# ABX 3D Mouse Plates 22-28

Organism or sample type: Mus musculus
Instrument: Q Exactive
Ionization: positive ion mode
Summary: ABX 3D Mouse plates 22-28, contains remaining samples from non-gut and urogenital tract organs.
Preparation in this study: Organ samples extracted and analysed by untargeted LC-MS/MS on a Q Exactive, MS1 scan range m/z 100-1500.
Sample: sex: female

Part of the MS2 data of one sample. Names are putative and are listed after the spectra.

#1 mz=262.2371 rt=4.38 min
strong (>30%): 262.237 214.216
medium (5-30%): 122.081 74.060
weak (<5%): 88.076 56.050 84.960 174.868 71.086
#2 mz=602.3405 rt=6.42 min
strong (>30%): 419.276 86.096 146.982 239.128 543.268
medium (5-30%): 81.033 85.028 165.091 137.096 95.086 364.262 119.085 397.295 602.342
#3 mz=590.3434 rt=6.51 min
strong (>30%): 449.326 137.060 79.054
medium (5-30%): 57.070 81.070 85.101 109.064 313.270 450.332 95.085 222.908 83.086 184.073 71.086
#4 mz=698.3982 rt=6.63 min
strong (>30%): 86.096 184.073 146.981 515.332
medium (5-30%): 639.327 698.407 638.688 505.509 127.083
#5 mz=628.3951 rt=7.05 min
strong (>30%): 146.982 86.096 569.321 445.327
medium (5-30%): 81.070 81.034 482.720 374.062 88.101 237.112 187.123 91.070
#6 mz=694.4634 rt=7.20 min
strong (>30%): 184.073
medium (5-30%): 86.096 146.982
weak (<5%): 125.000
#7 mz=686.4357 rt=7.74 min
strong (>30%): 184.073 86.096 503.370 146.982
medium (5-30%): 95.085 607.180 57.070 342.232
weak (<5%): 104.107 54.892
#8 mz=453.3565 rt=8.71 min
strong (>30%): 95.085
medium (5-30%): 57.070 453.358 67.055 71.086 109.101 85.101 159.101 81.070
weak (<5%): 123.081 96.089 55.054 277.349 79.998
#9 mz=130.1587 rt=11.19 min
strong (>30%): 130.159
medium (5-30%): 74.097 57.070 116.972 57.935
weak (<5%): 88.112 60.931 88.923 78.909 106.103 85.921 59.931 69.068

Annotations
1 (262.2371): The ion is C14H32NO3+.
Annotated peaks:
  56.050 C3H6N+
  71.086 C5H11+
  74.060 C3H8NO+
  88.076 C4H10NO+
  122.081 C4H12NO3+
  214.216 C13H28NO+ (CH4O2 lost)
  262.237 precursor
2 (602.3405): [M+Na]+ of PC 20:1;O, C28H54NO9P.
Annotated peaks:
  81.033 C5H5O+
  85.028 C4H5O2+
  86.096 C5H12N+
  95.086 C7H11+
  119.085 C9H11+
  137.096 C9H13O+
  146.982 C2H5NaO4P+
  165.091 C10H13O2+
  239.128 C13H19O4+
  364.262 C18H39NO4P+
  397.295 C23H41O5+
  419.276 C23H40NaO5+
  543.268 C25H45NaO9P+ (C3H9N lost)
  602.342 precursor
3 (590.3434): The ion is C29H53NO9P+. Class: Glycerophospholipids.
Annotated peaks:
  57.070 C4H9+
  71.086 C5H11+
  79.054 C6H7+
  81.070 C6H9+
  83.086 C6H11+
  85.101 C6H13+
  95.085 C7H11+
  109.064 C7H9O+
  137.060 C8H9O2+
  184.073 C5H15NO4P+
  449.326 C27H45O5+
4 (698.3982): C34H62NNaO10P+; most likely C34H62NO10P as [M+Na]+. No structure assigned. Class: Glycerophospholipids.
Annotated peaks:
  86.096 C5H12N+
  146.981 C2H5NaO4P+
  639.327 C31H53NaO10P+ (C3H9N lost)
  698.407 precursor
5 (628.3951): C31H60NNaO8P+; most likely C31H60NO8P as [M+Na]+. No structure assigned. Class: Glycerophospholipids.
Annotated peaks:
  81.034 C5H5O+
  81.070 C6H9+
  86.096 C5H12N+
  146.982 C2H5NaO4P+
  237.112 C13H17O4+
  445.327 C26H46NaO4+
  569.321 C28H51NaO8P+ (C3H9N lost)
6 (694.4634): [M]+ of PC 27:1;O2, C35H69NO10P.
Annotated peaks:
  86.096 C5H12N+
  125.000 C2H6O4P+
  184.073 C5H15NO4P+
7 (686.4357): The ion is C34H66NNaO9P+. Class: Glycerophospholipids.
Annotated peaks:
  57.070 C4H9+
  86.096 C5H12N+
  95.085 C7H11+
  104.107 C5H14NO+
  146.982 C2H5NaO4P+
  503.370 C29H52NaO5+
8 (453.3565): Ion formula probably C27H49O5+.
Annotated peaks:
  55.054 C4H7+
  57.070 C4H9+
  67.055 C5H7+
  71.086 C5H11+
  81.070 C6H9+
  85.101 C6H13+
  95.085 C7H11+
  109.101 C8H13+
  123.081 C8H11O+
  159.101 C8H15O3+
  453.358 precursor
9 (130.1587): The ion is C8H20N+. Class: Organonitrogen compounds.
Annotated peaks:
  57.070 C4H9+ (C4H11N lost)
  74.097 C4H12N+ (C4H8 lost)
  88.112 C5H14N+ (C3H6 lost)
  130.159 precursor
